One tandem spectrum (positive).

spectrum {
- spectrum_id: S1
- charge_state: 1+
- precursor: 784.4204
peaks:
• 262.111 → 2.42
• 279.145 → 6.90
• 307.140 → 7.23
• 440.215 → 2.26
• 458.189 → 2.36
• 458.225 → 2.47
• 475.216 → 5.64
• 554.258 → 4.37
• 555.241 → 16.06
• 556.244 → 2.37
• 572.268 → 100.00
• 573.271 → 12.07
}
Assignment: Unknown. Retention 1.9 min.

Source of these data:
Organism: Streptomyces sp. BK042
Acquired on: Q Exactive
Strain: Streptomyces sp. BK042
Extract: methanol-water (1:1)
Material: culture supernatant
Medium: R2A
Method: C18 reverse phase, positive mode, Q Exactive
Dataset: Populus trees 153 microbial isolates
MassIVE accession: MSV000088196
